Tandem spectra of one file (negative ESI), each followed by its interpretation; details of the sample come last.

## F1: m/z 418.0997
minor: 85.0296 [C4H5O2-]; 101.0246 [C4H5O3-]; 89.0246 [C3H5O3-]; 358.1592; 113.0246 [C5H5O3-]; 162.0491; 73.0294 [C3H5O2-]; 191.0573 [C7H11O6-]; 60.0172; 139.0771 [C8H11O2-]; 173.0455 [C7H9O5-]; 93.0347 [C6H5O-]; 128.0355 [C5H6NO3-]; 72.0174
major: 71.0139 [C3H3O2-]; 161.0456 [C6H9O5-]
dominant: 61.9884; 59.0139 [C2H3O2-]
Call: Formula only (level 4): ion C16H20NO12-; adduct uncertain. CE 27.5.

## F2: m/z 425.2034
minor: 73.0295 [C3H5O2-]; 87.0090 [C3H3O3-]; 179.0564 [C6H11O6-]; 134.0374; 173.0455 [C7H9O5-]; 425.2020 [precursor]
major: 89.0246 [C3H5O3-]; 101.0246 [C4H5O3-]; 113.0247 [C5H5O3-]; 85.0297 [C4H5O2-]; 161.0461 [C6H9O5-]; 61.9884; 191.0563 [C7H11O6-]; 119.0353 [C4H7O4-]; 96.9602
dominant: 59.0139 [C2H3O2-]; 71.0139 [C3H3O2-]; 365.1817 [C16H29O9- (loss of C2H4O2)]
Call: Composition C18H33O11-; not identified further. CE 27.5.

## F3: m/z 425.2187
trace: 92.9282; 139.1131; 213.1133; 407.2047; 96.9603; 240.1368; 214.1206; 247.2061; 61.9882
minor: 291.1970 [C18H27O3-]; 115.0039 [C4H3O4-]; 310.2108; 133.0146 [C4H5O5-]; 72.9931 [C2HO3-]; 69.9049
major: 71.0139 [C3H3O2-]
dominant: 309.2074 [C18H29O4-]; 59.0139 [C2H3O2-]
Call: Likely formula C22H34O8 ([M-H]-, ion C22H33O8-). CE 27.5.

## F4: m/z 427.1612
trace: 385.1514; 138.0284; 367.1401; 94.0381; 71.0139; 85.0296; 96.9601; 111.0093; 265.1451
minor: 59.0139 [C2H3O2-]; 427.1577 [precursor]
dominant: 137.0246 [C7H5O3-]; 93.0347 [C6H5O-]
Call: Likely formula C20H28O10 ([M-H]-, ion C20H27O10-). CE 27.5.

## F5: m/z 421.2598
trace: 205.1596 [C14H21O-]; 211.1345 [C12H19O3-]; 231.1398 [C15H19O2-]; 85.0658 [C5H9O-]; 111.0816 [C7H11O-]; 96.9603; 209.1185 [C12H17O3-]; 331.2646 [C22H35O2- (loss of C2H2O4)]
minor: 249.1498 [C15H21O3-]; 125.0972 [C8H13O-]; 83.0503 [C5H7O-]; 404.2546; 59.0139 [C2H3O2-]; 385.2388 [C24H33O4- (loss of 2 H2O)]
major: 233.1548 [C15H21O2-]; 171.1030 [C9H15O3-]
dominant: 421.2598 [precursor]; 403.2490 [C24H35O5- (loss of H2O)]
Call: Likely formula C24H38O6 ([M-H]-, ion C24H37O6-). CE 27.5.

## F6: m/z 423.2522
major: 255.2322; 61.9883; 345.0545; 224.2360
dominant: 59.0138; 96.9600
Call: Unassigned. CE 27.5.

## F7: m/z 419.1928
trace: 73.0296; 93.0348; 135.0455; 195.1401; 83.0141
minor: 89.0246 [C3H5O3-]; 101.0246 [C4H5O3-]; 161.0458 [C6H9O5-]; 85.0297 [C4H5O2-]; 113.0247 [C5H5O3-]; 173.0460 [C7H9O5-]; 375.2029 [C18H31O8- (loss of CO2)]; 119.0350 [C4H7O4-]; 191.0563 [C7H11O6-]
major: 419.1926 [precursor]; 71.0139 [C3H3O2-]; 359.1713 [C17H27O8- (loss of C2H4O2)]
dominant: 59.0139 [C2H3O2-]
Call: Composition C19H31O10-; not identified further. CE 27.5.

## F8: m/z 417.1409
minor: 101.0245 [C4H5O3-]; 85.0296 [C4H5O2-]; 191.0561 [C7H11O6-]; 89.0246 [C3H5O3-]; 87.0089 [C3H3O3-]; 113.0249 [C5H5O3-]; 73.0295 [C3H5O2-]; 179.0354 [C9H7O4-]; 125.0245 [C6H5O3-]; 95.0141 [C5H3O2-]; 173.0457 [C7H9O5-]
major: 59.0139 [C2H3O2-]; 285.0983 [C13H17O7-]; 93.0347 [C6H5O-]; 71.0139 [C3H3O2-]
dominant: 417.1414 [precursor]; 137.0246 [C7H5O3-]; 123.0454 [C7H7O2-]
Call: Likely formula C18H26O11 ([M-H]-, ion C18H25O11-). Class: Organooxygen compounds. CE 27.5.
Structure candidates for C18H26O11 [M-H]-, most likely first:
- Oc1cccc(COC2OC(COC3OCC(O)C(O)C3O)C(O)C(O)C2O)c1: 10%
- OCC1(O)COC(OCC2OC(OCc3cccc(O)c3)C(O)C(O)C2O)C1O (in silico): 4%
- none of these: 86%

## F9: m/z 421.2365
trace: 70.0712; 421.2370 [precursor]; 186.0255; 254.2213; 167.0114
minor: 152.9958 [C3H6O5P-]
major: 110.9855 [CH4O4P-]; 78.9591 [O3P-]; 253.2175 [C16H29O2-]
dominant: 185.0222 [C4H10O6P-]
Call: Likely formula C20H39O7P ([M-H]-, ion C20H38O7P-). CE 27.5.
Structure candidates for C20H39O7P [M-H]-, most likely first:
- CCCCCCC=CCCCCCCCC(=O)OCC(O)COP(=O)(O)OC (in silico): 17%
- none of these: 83%

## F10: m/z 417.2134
trace: 173.0819; 357.0630; 60.0172; 297.0421; 299.0560; 97.0660; 83.0502; 247.1176; 298.0472
minor: 111.0816 [C7H11O-]; 417.2117 [precursor]; 187.0982 [C9H15O4-]; 327.0509; 125.0975 [C8H13O-]
dominant: 59.0139 [C2H3O2-]
Call: Composition C20H33O9-; not identified further. CE 27.5.

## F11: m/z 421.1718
minor: 85.0297 [C4H5O2-]; 119.0352 [C4H7O4-]; 179.0350 [C9H7O4-]; 161.0462 [C6H9O5-]; 73.0296 [C3H5O2-]; 173.0454 [C7H9O5-]; 143.0349 [C6H7O4-]; 179.0563 [C6H11O6-]; 306.0767; 135.0451 [C8H7O2-]
major: 125.0246 [C6H5O3-]; 101.0245 [C4H5O3-]; 71.0138 [C3H3O2-]; 89.0246 [C3H5O3-]; 113.0246 [C5H5O3-]
dominant: 59.0139 [C2H3O2-]; 57.0345 [C3H5O-]; 99.0453 [C5H7O2-]
Call: Composition C18H29O11-; not identified further. CE 27.5.

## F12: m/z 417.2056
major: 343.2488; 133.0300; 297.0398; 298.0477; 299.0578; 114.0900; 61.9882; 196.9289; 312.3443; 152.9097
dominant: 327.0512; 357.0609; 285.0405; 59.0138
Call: Not annotated. CE 27.5.

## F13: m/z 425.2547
trace: 389.2703; 96.9604; 310.2109; 60.0172; 61.9884; 112.0077
minor: 291.1971 [C18H27O3-]; 71.0138 [C3H3O2-]; 92.9280
major: 309.2077 [C18H29O4-]
dominant: 59.0138 [C2H3O2-]
Call: Composition C23H37O7-; not identified further. CE 27.5.

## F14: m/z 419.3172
trace: 70.0713; 355.2643 [C24H35O2- (loss of C2H8O2)]; 375.3274 [C25H43O2- (loss of CO2)]; 59.0138 [C2H3O2-]; 373.3139; 121.0298 [C7H5O2-]; 372.3004; 371.2506; 96.9601; 61.9884; 356.3047; 108.0865
minor: 371.2954 [C25H39O2- (loss of CH4O2)]; 357.2799 [C24H37O2- (loss of C2H6O2)]; 355.3009 [C25H39O- (loss of CH2O2 + H2O)]
dominant: 419.3185 [precursor]
Call: Composition C26H43O4-; not identified further. Class: Steroids and steroid derivatives. CE 27.5.

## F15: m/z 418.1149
trace: 89.0246; 71.0138; 191.0563; 194.0605; 173.0460
minor: 213.0753; 59.0138 [C2H3O2-]; 257.0648; 118.0301 [C7H4NO-]; 238.0509 [C14H8NO3-]; 190.0509 [C10H8NO3-]; 85.0297 [C4H5O2-]
major: 93.0347 [C6H5O-]; 418.1154 [precursor]; 92.0507 [C6H6N-]; 136.0405 [C7H6NO2-]
dominant: 212.0718 [C13H10NO2-]; 256.0616 [C14H10NO4-]
Call: Likely formula C20H21NO9 ([M-H]-, ion C20H20NO9-). CE 27.5.
Structure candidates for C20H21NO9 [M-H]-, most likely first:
- O=C(O)c1ccccc1NC(=O)c1ccccc1OC1OC(CO)C(O)C(O)C1O (in silico): 12%
- none of these: 88%

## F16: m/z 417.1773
trace: 159.0298
minor: 73.0297 [C3H5O2-]; 173.0460 [C7H9O5-]; 191.0559 [C7H11O6-]; 93.0347 [C6H5O-]; 83.0140 [C4H3O2-]; 99.0089 [C4H3O3-]; 123.0454 [C7H7O2-]
major: 161.0458 [C6H9O5-]; 71.0139 [C3H3O2-]; 61.9884; 101.0246 [C4H5O3-]; 357.1557 [C17H25O8- (loss of C2H4O2)]; 89.0245 [C3H5O3-]; 139.0768 [C8H11O2-]; 113.0246 [C5H5O3-]; 85.0296 [C4H5O2-]
dominant: 59.0139 [C2H3O2-]
Call: Composition C19H29O10-; not identified further. CE 27.5.

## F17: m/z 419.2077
minor: 223.0610 [C11H11O5-]; 213.1497 [C12H21O3-]; 93.0345 [C6H5O-]; 178.0639; 147.0091; 389.1595; 163.0400 [C9H7O3-]; 150.0322; 88.9882 [C2HO4-]; 206.0543
major: 190.0274 [C10H6O4-•]; 149.0245 [C8H5O3-]; 164.0480 [C9H8O3-•]; 404.1847 [C22H28O7-•]; 175.0038; 121.0296 [C7H5O2-]
dominant: 205.0507 [C11H9O4-]; 419.2074 [precursor]
Call: Likely formula C23H32O7 ([M-H]-, ion C23H31O7-). CE 27.5.

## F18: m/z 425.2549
trace: 96.9603; 247.2078; 139.1125; 292.2018; 57.0344; 407.2078; 213.1144; 214.1210; 240.1374
minor: 291.1969 [C18H27O3-]; 115.0039 [C4H3O4-]; 310.2111; 133.0143 [C4H5O5-]; 72.9932 [C2HO3-]; 92.9284
major: 71.0139 [C3H3O2-]
dominant: 59.0139 [C2H3O2-]; 309.2074 [C18H29O4-]
Call: Composition C23H37O7-; not identified further. CE 27.5.

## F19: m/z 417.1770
minor: 87.0089 [C3H3O3-]; 72.9931 [C2HO3-]; 297.0396; 89.0245 [C3H5O3-]; 175.0251 [C6H7O6-]; 267.0720 [C9H15O9-]; 298.0485
major: 249.0615 [C9H13O8-]; 113.0246 [C5H5O3-]; 75.0088 [C2H3O3-]; 71.0139 [C3H3O2-]; 85.0296 [C4H5O2-]; 327.0512; 99.0090 [C4H3O3-]; 357.0614
dominant: 417.1765 [precursor]; 167.1079 [C10H15O2-]; 59.0138 [C2H3O2-]
Call: Composition C19H29O10-; not identified further. CE 27.5.

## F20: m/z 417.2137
trace: 285.0413
minor: 113.0247 [C5H5O3-]; 327.0510; 85.0296 [C4H5O2-]; 83.0140 [C4H3O2-]; 213.1498 [C12H21O3-]; 119.0350 [C4H7O4-]; 357.0638; 87.0089 [C3H3O3-]
major: 71.0139 [C3H3O2-]; 375.2026 [C18H31O8- (loss of C2H2O)]; 101.0246 [C4H5O3-]; 73.0295 [C3H5O2-]; 195.1392 [C12H19O2-]; 357.1922 [C18H29O7- (loss of C2H4O2)]; 89.0245 [C3H5O3-]
dominant: 417.2130 [precursor]; 59.0139 [C2H3O2-]
Call: Composition C20H33O9-; not identified further. Class: Fatty Acyls. CE 27.5.

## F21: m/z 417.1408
trace: 173.0461; 71.0138; 85.0297; 93.0348; 181.0511; 417.1395 [precursor]; 89.0247; 113.0249; 109.0301; 179.0357; 123.0456; 101.0247; 135.0457
minor: 153.0559 [C8H9O3-]; 138.0323; 191.0562 [C7H11O6-]; 123.0088
dominant: 59.0138 [C2H3O2-]
Call: Composition C18H25O11-; not identified further. CE 27.5.

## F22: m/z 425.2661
trace: 67.0553; 70.0685; 59.0137; 114.0927; 212.1293; 152.9954; 194.1188
minor: 71.0503 [C4H7O-]; 186.1497 [C10H20NO2-]; 231.1435
major: 130.0875 [C6H12NO2-]
dominant: 230.1398 [C11H20NO4-]
Call: Likely formula C22H38N2O6 ([M-H]-, ion C22H37N2O6-). Class: Peptidomimetics. CE 27.5.
Structure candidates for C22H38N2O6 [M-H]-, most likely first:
- Angolide, CCC(C)C1N=C(O)C(C(C)C)OC(=O)C(C(C)CC)N=C(O)C(C(C)C)OC1=O: 34%
- CC(C)CC1NC(=O)C(C(C)C)OC(=O)C(CC(C)C)NC(=O)C(C(C)C)OC1=O (in silico): 6%
- CC(C)C1OC(=O)C(C(C)C)N(C)C(=O)C(C(C)C)OC(=O)C(C(C)C)N(C)C1=O: 6%
- none of these: 54%

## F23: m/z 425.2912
trace: 315.2695 [C22H35O-]; 377.2702 [C23H37O4- (loss of CH4O2)]; 359.2586; 212.1376; 59.0137 [C2H3O2-]; 196.1429; 407.2804 [C24H39O5- (loss of H2O)]; 193.1242; 309.2064; 395.2801; 177.1286; 341.2483; 167.1438
minor: 183.1391 [C11H19O2-]; 213.1497 [C12H21O3-]
major: 211.1340 [C12H19O3-]; 195.1391 [C12H19O2-]
dominant: 425.2911 [precursor]
Call: Composition C24H41O6-; not identified further. CE 27.5.

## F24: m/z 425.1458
trace: 59.0139; 113.0247; 117.0196; 85.0296; 149.0564; 164.0797; 100.0122; 61.9885; 96.9601; 143.0352
minor: 73.0295 [C3H5O2-]; 71.0139 [C3H3O2-]; 101.0247 [C4H5O3-]; 161.0455 [C6H9O5-]
major: 68.9982 [C3HO2-]
dominant: 99.0089 [C4H3O3-]; 148.0532 [C9H8O2-•]; 163.0766 [C10H11O2-]
Call: Likely formula C20H26O10 ([M-H]-, ion C20H25O10-). CE 27.5.

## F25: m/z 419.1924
trace: 95.0139; 175.0252; 401.1813; 57.0345; 89.0246; 117.0195
minor: 85.0296 [C4H5O2-]; 71.0139 [C3H3O2-]; 99.0089 [C4H3O3-]; 87.0089 [C3H3O3-]; 170.1268; 72.9931 [C2HO3-]
major: 249.0616 [C9H13O8-]; 113.0246 [C5H5O3-]; 59.0138 [C2H3O2-]; 75.0088 [C2H3O3-]
dominant: 169.1235 [C10H17O2-]; 419.1925 [precursor]
Call: Composition C19H31O10-; not identified further. CE 27.5.

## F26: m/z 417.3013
trace: 371.2968 [C25H39O2- (loss of CH2O2)]; 374.3150; 399.2906 [C26H39O3- (loss of H2O)]; 355.2638; 357.2804 [C24H37O2- (loss of C2H4O2)]; 353.2850 [C25H37O- (loss of CH2O2 + H2O)]; 59.0137 [C2H3O2-]; 121.0298 [C7H5O2-]; 387.2909 [C25H39O3- (loss of CH2O)]; 71.0501; 83.0504; 327.0509; 369.2789; 356.2671; 400.2983
major: 373.3114 [C25H41O2- (loss of CO2)]
dominant: 417.3014 [precursor]
Call: Composition C26H41O4-; not identified further. CE 27.5.

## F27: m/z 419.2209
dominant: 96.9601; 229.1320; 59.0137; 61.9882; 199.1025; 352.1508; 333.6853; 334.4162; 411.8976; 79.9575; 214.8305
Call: Unknown. CE 27.5.

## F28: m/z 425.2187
trace: 221.1184; 425.2222 [precursor]; 151.1125
minor: 343.2487; 310.2107; 115.0039 [C4H3O4-]; 292.2001; 96.9601; 59.0138 [C2H3O2-]; 193.0848; 61.9882; 171.1031 [C9H15O3-]; 247.2080 [C17H27O-]; 407.2076 [C22H31O7- (loss of H2O)]
major: 71.0139 [C3H3O2-]; 72.9931 [C2HO3-]
dominant: 309.2071 [C18H29O4-]; 291.1969 [C18H27O3-]
Call: Composition C22H33O8-; not identified further. CE 27.5.

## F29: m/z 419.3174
trace: 376.3301; 59.0138; 69.0347; 70.8870; 341.2859; 96.9604; 313.2559; 401.3072; 110.8893
minor: 358.3195
major: 357.3165 [C25H41O- (loss of CH2O3)]; 375.3269 [C25H43O2- (loss of CO2)]
dominant: 419.3170 [precursor]
Call: Composition C26H43O4-; not identified further. Class: Prenol lipids. CE 27.5.

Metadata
Organism listed for the study: Phyllostachys edulis
Mass spectrometer: Q Exactive
Dataset: Reference metabolome of Phyllostachys edulis, several tissues, redundant spectra removed
